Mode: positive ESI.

{"title": "S1", "charge": "1+", "parent_mz": 229.1183, "peak_list": {"70.066": [2025, "C4H8N+"],"72.081": [10000, "C4H10N+"],"84.045": [9268, "C4H6NO+"],"86.097": [501, "C5H12N+"],"118.086": [4939, "C5H12NO2+"],"138.091": [1084, "C8H12NO+ (loss of C2H5NO3)"],"155.118": [717, "C8H15N2O+ (loss of C2H2O3)"],"183.113": [7900, "C9H15N2O2+ (loss of CH2O2)"],"229.118": [878, "precursor"]}}
Annotation: Ion formula C10H17N2O4+; adduct and structure open. Likely class: Carboxylic acids and derivatives. May be an in-source fragment. Observed at 8.0 min.

{"title": "S2", "charge": "1+", "parent_mz": 302.2075, "peak_list": {"70.066": [1941, "C4H8N+"],"75.056": [626, "C2H7N2O+"],"86.097": [10000, "C5H12N+"],"114.055": [1013, "C5H8NO2+"],"116.071": [991, "C5H10NO2+"],"130.065": [831, "C9H8N+"],"132.081": [1787, "C9H10N+"],"132.102": [1372, "C6H14NO2+"],"143.118": [6875, "C7H15N2O+"],"144.081": [780, "C10H10N+"],"159.092": [4900, "C10H11N2+"],"170.060": 1306,"171.113": [1875, "C8H15N2O2+"],"189.123": [593, "C8H17N2O3+"],"285.123": 2495}}
Annotation: Ion C14H28N3O4+, likely [M+H]+ of C14H27N3O4; structure open. Observed at 8.0 min.
Possible structures for C14H27N3O4 [M+H]+ (probability): CC(C)CC(N)C(=O)NCC(=O)NC(CC(C)C)C(=O)O (13%); Leu-Gly-Ile, CCC(C)C(NC(=O)CNC(=O)C(N)CC(C)C)C(=O)O (8%); Ile-Gly-Leu, CCC(C)C(N)C(=O)NCC(=O)NC(CC(C)C)C(=O)O (7%); Ile-Gly-Ile, CCC(C)C(N)C(=O)NCC(=O)NC(C(=O)O)C(C)CC (5%); something else (67%)

{"title": "S3", "charge": "1+", "parent_mz": 261.1231, "peak_list": {"70.066": [5850, "C4H8N+"],"84.081": 460,"86.061": 1637,"86.097": 959,"91.055": 499,"98.061": [859, "C5H8NO+"],"107.050": [4128, "C7H7O+"],"113.071": [680, "C5H9N2O+"],"114.055": 576,"119.049": [439, "C8H7O+"],"120.081": 4888,"136.076": [6533, "C8H10NO+"],"147.044": [507, "C9H7O2+"],"154.074": [818, "C7H10N2O2+•"],"155.081": [1440, "C7H11N2O2+"],"158.060": 335,"160.112": 323,"169.133": 356,"170.069": 678,"170.096": 433,"173.079": 411,"187.123": 621,"188.107": [529, "C12H14NO+ (loss of C2H3NO2)"],"197.129": 2419,"215.100": 827,"215.118": 1004,"233.128": [1252, "C13H17N2O2+ (loss of CO)"],"261.124": [10000, "precursor"]}}
Annotation: [M+H]+ of C14H16N2O3. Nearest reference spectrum cyclo(tyrosyl-prolyl), O=C1C(Cc2ccc(O)cc2)N=C(O)C2CCCN12; the fit is partial, so an isomer is as likely. Compound class: Organic acids and derivatives > Carboxylic acids and derivatives. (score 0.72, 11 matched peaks). Observed at 8.0 min.

{"title": "S4", "charge": "1+", "parent_mz": 227.1388, "peak_list": {"70.066": [1316, "C4H8N+"],"85.065": [406, "C5H9O+"],"86.061": [5674, "C4H8NO+"],"86.097": [10000, "C5H12N+"],"114.055": [552, "C5H8NO2+"],"124.112": [743, "C8H14N+"],"153.139": [3364, "C9H17N2+ (loss of C2H2O3)"],"181.133": [3853, "C10H17N2O+ (loss of CH2O2)"],"199.144": [802, "C10H19N2O2+ (loss of CO)"],"209.130": 844,"227.139": [7520, "precursor"]}}
Annotation: Ion C11H19N2O3+, likely [M+H]+ of C11H18N2O3; structure open. Observed at 8.2 min.
Possible structures for C11H18N2O3 [M+H]+ (probability): CC(C)CC1NC(=O)C2C(O)CCN2C1=O (27%); cyclo(L-Leu-L-4-Hyp), CC(C)CC1NC(=O)C2CC(O)CN2C1=O (12%); cyclo(2-Hydroxy-Pro-Leu), CC(C)CC1NC(=O)C2(O)CCCN2C1=O (9%); CCC(C)C1NC(=O)C2C(O)CCN2C1=O (6%); CC(C)CC1N=C(O)C2CCC(O)N2C1=O (6%); something else (40%)

{"title": "S5", "charge": "1+", "parent_mz": 243.1337, "peak_list": {"84.045": [5122, "C4H6NO+"],"86.097": [10000, "C5H12N+"],"129.066": [1173, "C5H9N2O2+"],"141.066": [795, "C6H9N2O2+"],"197.128": [5752, "C10H17N2O2+ (loss of CH2O2)"],"225.123": [3276, "C11H17N2O3+ (loss of H2O)"]}}
Annotation: Ion C11H19N2O4+, likely [M+H]+ of C11H18N2O4; structure open. Likely class: Carboxylic acids and derivatives. Observed at 8.2 min.
Possible structures for C11H18N2O4 [M+H]+ (probability): 3-(5-butan-2-yl-3,6-dioxopiperazin-2-yl)propanoic acid, CCC(C)C1NC(=O)C(CCC(=O)O)NC1=O (4%); PyroglutamylIsoleucine, CCC(C)C(NC(=O)C1CCC(=O)N1)C(=O)O (4%); Pyroglutamylleucine, CC(C)CC(NC(=O)C1CCC(=O)N1)C(=O)O (4%); something else (88%)

{"title": "S6", "charge": "1+", "parent_mz": 200.0920, "peak_list": {"70.066": [789, "C4H8N+"],"72.045": [472, "C3H6NO+"],"72.081": [4998, "C4H10N+"],"100.040": [8311, "C4H6NO2+"],"101.024": [1143, "C4H5O3+ (loss of C5H9NO)"],"101.060": [580, "C5H9O2+ (loss of C4H5NO2)"],"116.071": [596, "C5H10NO2+ (loss of C4H4O2)"],"126.092": [859, "C7H12NO+ (loss of C2H2O3)"],"142.086": [405, "C7H12NO2+ (loss of C2H2O2)"],"154.086": [10000, "C8H12NO2+ (loss of CH2O2)"],"172.076": 643,"172.097": [417, "C8H14NO3+ (loss of CO)"],"182.027": 407,"200.092": [2703, "precursor"]}}
Annotation: Ion formula C9H14NO4+; adduct and structure open. Likely class: Carboxylic acids and derivatives. Observed at 8.2 min.

{"title": "S7", "charge": "1+", "parent_mz": 145.0494, "peak_list": {"71.050": [2742, "C4H7O+ (loss of C2H2O3)"],"74.061": 1208,"81.034": [1560, "C5H5O+ (loss of CH2O2 + H2O)"],"83.013": [779, "C4H3O2+ (loss of C2H6O2)"],"84.045": 589,"85.029": [1697, "C4H5O2+ (loss of C2H4O2)"],"85.048": 880,"87.008": [602, "C3H3O3+ (loss of C3H6O)"],"97.008": 1182,"97.029": [471, "C5H5O2+ (loss of CH4O2)"],"99.045": [10000, "C5H7O2+ (loss of CH2O2)"],"105.070": 436,"117.070": 986,"121.966": 2800,"122.020": 6851,"127.039": [2766, "C6H7O3+ (loss of H2O)"],"130.078": 542,"145.050": [3171, "precursor"]}}
Annotation: Ion formula C6H9O4+; adduct and structure open. Observed at 8.3 min.

{"title": "S8", "charge": "1+", "parent_mz": 152.0708, "peak_list": {"78.035": [300, "C5H4N+ (loss of C3H6O2)"],"79.055": [242, "C6H7+ (loss of C2H3NO2)"],"80.050": [191, "C5H6N+ (loss of C3H4O2)"],"82.066": [282, "C5H8N+ (loss of C3H2O2)"],"88.005": 345,"93.071": [151, "C7H9+ (loss of CHNO2)"],"95.050": [272, "C6H7O+ (loss of C2H3NO)"],"95.061": 167,"96.045": [161, "C5H6NO+ (loss of C3H4O)"],"96.082": [225, "C6H10N+ (loss of C2O2)"],"97.010": 234,"106.066": [560, "C7H8N+ (loss of CH2O2)"],"107.050": [832, "C7H7O+ (loss of CH3NO)"],"107.086": 211,"108.045": [253, "C6H6NO+ (loss of C2H4O)"],"108.081": [317, "C7H10N+ (loss of CO2)"],"109.052": [262, "C6H7NO+•"],"109.102": 216,"110.035": 669,"110.061": [1091, "C6H8NO+ (loss of C2H2O)"],"124.076": [932, "C7H10NO+ (loss of CO)"],"124.087": 153,"128.046": 663,"134.060": [1709, "C8H8NO+ (loss of H2O)"],"135.030": 528,"135.081": 149,"140.071": 476,"152.071": [10000, "precursor"]}}
Annotation: Ion formula C8H10NO2+; adduct and structure open. Observed at 8.3 min.

{"title": "S9", "charge": "1+", "parent_mz": 170.0812, "peak_list": {"70.066": [5542, "C4H8N+"],"79.055": [440, "C6H7+ (loss of C2H5NO3)"],"96.081": [3035, "C6H10N+ (loss of C2H2O3)"],"106.066": [1320, "C7H8N+ (loss of CH2O2 + H2O)"],"108.081": [289, "C7H10N+ (loss of CH2O3)"],"114.092": [1235, "C6H12NO+ (loss of C2O2)"],"124.076": [7124, "C7H10NO+ (loss of CH2O2)"],"142.032": 305,"142.086": [3291, "C7H12NO2+ (loss of CO)"],"170.081": [10000, "precursor"]}}
Annotation: Ion formula C8H12NO3+; adduct and structure open. Observed at 8.3 min.
Possible structures for C8H11NO3 [M+H]+ (probability): CC1OC(=O)C2CCCN2C1=O (13%); something else (87%)

{"title": "S10", "charge": "1+", "parent_mz": 144.1018, "peak_list": {"72.081": [10000, "C4H10N+ (loss of C3H4O2)"],"84.045": [1064, "C4H6NO+ (loss of C3H8O)"],"144.102": [1368, "precursor"]}}
Annotation: Ion formula C7H14NO2+; adduct and structure open. Observed at 8.5 min.

{"title": "S11", "charge": "1+", "parent_mz": 190.1072, "peak_list": {"72.082": [10000, "C4H10N+"],"118.087": [535, "C5H12NO2+ (loss of C3H4O2)"],"144.102": [8223, "C7H14NO2+ (loss of CH2O2)"],"167.056": 797,"169.035": 591}}
Annotation: Ion formula C8H16NO4+; adduct and structure open. Likely class: Carboxylic acids and derivatives. Observed at 8.5 min.

{"title": "S12", "charge": "1+", "parent_mz": 127.0391, "peak_list": {"71.050": [355, "C4H7O+ (loss of C2O2)"],"81.034": [2812, "C5H5O+ (loss of CH2O2)"],"81.070": 341,"85.051": 1609,"99.045": [482, "C5H7O2+ (loss of CO)"],"109.029": [5566, "C6H5O2+ (loss of H2O)"],"127.039": [10000, "precursor"]}}
Annotation: Ion formula C6H7O3+; adduct and structure open. Observed at 8.6 min.

{"title": "S13", "charge": "1+", "parent_mz": 243.1337, "peak_list": {"84.045": [7817, "C4H6NO+"],"86.097": [10000, "C5H12N+"],"129.066": [658, "C5H9N2O2+"],"132.102": [5005, "C6H14NO2+"],"141.066": [495, "C6H9N2O2+"],"197.128": [4226, "C10H17N2O2+ (loss of CH2O2)"],"243.134": [917, "precursor"]}}
Annotation: Ion C11H19N2O4+, likely [M+H]+ of C11H18N2O4; structure open. Likely class: Carboxylic acids and derivatives. Observed at 8.6 min.
Possible structures for C11H18N2O4 [M+H]+ (probability): 3-(5-butan-2-yl-3,6-dioxopiperazin-2-yl)propanoic acid, CCC(C)C1NC(=O)C(CCC(=O)O)NC1=O (4%); PyroglutamylIsoleucine, CCC(C)C(NC(=O)C1CCC(=O)N1)C(=O)O (4%); Pyroglutamylleucine, CC(C)CC(NC(=O)C1CCC(=O)N1)C(=O)O (4%); something else (88%)

{"title": "S14", "charge": "1+", "parent_mz": 243.1338, "peak_list": {"70.066": [2146, "C4H8N+"],"72.081": [5684, "C4H10N+"],"84.045": [3816, "C4H6NO+"],"85.048": 1566,"86.049": 735,"86.097": [10000, "C5H12N+"],"87.100": 1993,"88.104": 651,"98.060": [527, "C5H8NO+"],"100.076": [1175, "C5H10NO+"],"114.055": [419, "C5H8NO2+"],"118.087": [2367, "C5H12NO2+"],"120.081": [1639, "C8H10N+"],"132.102": [1898, "C6H14NO2+"],"133.106": 999,"134.107": 1299,"197.128": [915, "C10H17N2O2+ (loss of CH2O2)"],"199.134": 2178}}
Annotation: Ion C11H19N2O4+, likely [M+H]+ of C11H18N2O4; structure open. Observed at 8.6 min.
Possible structures for C11H18N2O4 [M+H]+ (probability): CC(C)CC1NC(=O)C(CCC(=O)O)NC1=O (7%); Pyroglutamylleucine, CC(C)CC(NC(=O)C1CCC(=O)N1)C(=O)O (4%); something else (89%)

{"title": "S15", "charge": "1+", "parent_mz": 301.1378, "peak_list": {"70.066": [5103, "C4H8N+"],"86.097": [435, "C5H12N+"],"90.019": [637, "C2H4NO3+"],"116.071": [10000, "C5H10NO2+"],"158.081": [807, "C7H12NO3+"],"158.118": [555, "C8H16NO2+"],"283.107": 766,"301.137": [1287, "precursor"]}}
Annotation: Ion C13H21N2O6+, likely [M+H]+ of C13H20N2O6; structure open. Likely class: Carboxylic acids and derivatives. Observed at 8.7 min.
Possible structures for C13H20N2O6 [M+H]+ (probability): CCC(C)C(NC(=O)C(=O)O)C(=O)N1CCCC1C(=O)O (in silico) (7%); CC(C)CC(NC(=O)C(=O)O)C(=O)N1CCCC1C(=O)O (in silico) (4%); something else (89%)

{"title": "S16", "charge": "1+", "parent_mz": 181.0972, "peak_list": {"116.972": 441,"121.076": [220, "C7H9N2+ (loss of C2H4O2)"],"121.101": 218,"122.084": 315,"127.050": [349, "C5H7N2O2+ (loss of C4H6)"],"135.092": [4766, "C8H11N2+ (loss of CH2O2)"],"136.100": [1412, "C8H12N2+•"],"137.107": [360, "C8H13N2+ (loss of CO2)"],"163.087": [2920, "C9H11N2O+ (loss of H2O)"],"163.123": 377,"181.097": [10000, "precursor"]}}
Annotation: Ion formula C9H13N2O2+; adduct and structure open. Observed at 8.7 min.

{"title": "S17", "charge": "1+", "parent_mz": 382.1854, "peak_list": {"70.066": [8867, "C4H8N+"],"72.082": [2156, "C4H10N+"],"86.097": [3650, "C5H12N+"],"93.071": [3098, "C7H9+"],"95.086": [3088, "C7H11+"],"97.065": [3774, "C6H9O+"],"112.040": [3003, "C5H6NO2+"],"116.071": [2115, "C5H10NO2+"],"121.065": [2029, "C8H9O+"],"123.081": [2487, "C8H11O+"],"138.019": [8433, "C6H4NO3+"],"138.091": [3813, "C8H12NO+"],"140.071": [3213, "C7H10NO2+"],"154.050": [9180, "C7H8NO3+"],"156.029": [6138, "C6H6NO4+"],"176.071": [1907, "C10H10NO2+"],"198.113": [1914, "C10H16NO3+"],"204.101": 1946,"232.097": [10000, "C13H14NO3+"],"240.123": [4407, "C12H18NO4+"],"242.102": [4749, "C11H16NO5+"],"250.107": [1940, "C13H16NO4+"],"269.076": 2201,"286.129": [2186, "C13H20NO6+ (loss of C6H8O)"],"307.154": [4231, "C17H23O5+ (loss of C2H5NO2)"],"318.170": [3677, "C18H24NO4+ (loss of CH2O2 + H2O)"],"346.165": [2262, "C19H24NO5+ (loss of 2 H2O)"],"364.175": [7622, "C19H26NO6+ (loss of H2O)"]}}
Annotation: Ion C19H28NO7+, likely [M+H]+ of C19H27NO7; structure open. Observed at 8.9 min.

{"title": "S18", "charge": "1+", "parent_mz": 484.2673, "peak_list": {"70.066": [787, "C4H8N+"],"84.045": [639, "C4H6NO+"],"86.097": [4390, "C5H12N+"],"101.072": 493,"104.107": [9849, "C5H14NO+"],"125.000": [1614, "C2H6O4P+"],"184.073": [10000, "C5H15NO4P+"],"197.129": 485,"466.258": [620, "C21H41NO8P+ (loss of H2O)"],"484.268": [2483, "precursor"]}}
Annotation: Ion C21H43NO9P+, likely [M+H]+ of C21H42NO9P; structure open. Likely class: Glycerophospholipids. Observed at 9.0 min.

{"title": "S19", "charge": "1+", "parent_mz": 183.0764, "peak_list": {"111.092": [1830, "C6H11N2+ (loss of C2O3)"],"137.071": [611, "C7H9N2O+ (loss of CH2O2)"],"139.087": [10000, "C7H11N2O+ (loss of CO2)"],"165.066": [782, "C8H9N2O2+ (loss of H2O)"],"183.076": [2333, "precursor"]}}
Annotation: Ion C8H11N2O3+, likely [M+H]+ of C8H10N2O3; structure open. Observed at 9.0 min.

{"title": "S20", "charge": "1+", "parent_mz": 186.0758, "peak_list": {"70.066": [1140, "C4H8N+"],"71.050": [867, "C4H7O+"],"72.081": [1368, "C4H10N+"],"84.045": [3518, "C4H6NO+"],"84.082": [1021, "C5H10N+"],"85.029": [7095, "C4H5O2+"],"86.097": [7061, "C5H12N+ (loss of C3O4)"],"88.113": 1470,"96.045": [596, "C5H6NO+ (loss of C3H6O3)"],"98.060": [1431, "C5H8NO+ (loss of C3H4O3)"],"99.045": [731, "C5H7O2+ (loss of C3H5NO2)"],"112.076": [753, "C6H10NO+ (loss of C2H2O3)"],"114.055": [10000, "C5H8NO2+ (loss of C3H4O2)"],"116.071": [584, "C5H10NO2+ (loss of C3H2O2)"],"126.055": [5547, "C6H8NO2+ (loss of C2H4O2)"],"127.039": [632, "C6H7O3+ (loss of C2H5NO)"],"130.065": 919,"138.055": [838, "C7H8NO2+ (loss of CH4O2)"],"140.071": [3093, "C7H10NO2+ (loss of CH2O2)"],"140.106": 1349,"140.143": 1788,"144.066": [1243, "C6H10NO3+ (loss of C2H2O)"],"145.076": 659,"158.061": 624,"158.081": [1340, "C7H12NO3+ (loss of CO)"],"158.117": 1469,"168.066": [809, "C8H10NO3+ (loss of H2O)"],"186.079": 3682}}
Annotation: Ion formula C8H12NO4+; adduct and structure open. Observed at 9.1 min.

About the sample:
Instrument: Q Exactive
Medium: SY
Extract: PBS
Run type: medium control
Data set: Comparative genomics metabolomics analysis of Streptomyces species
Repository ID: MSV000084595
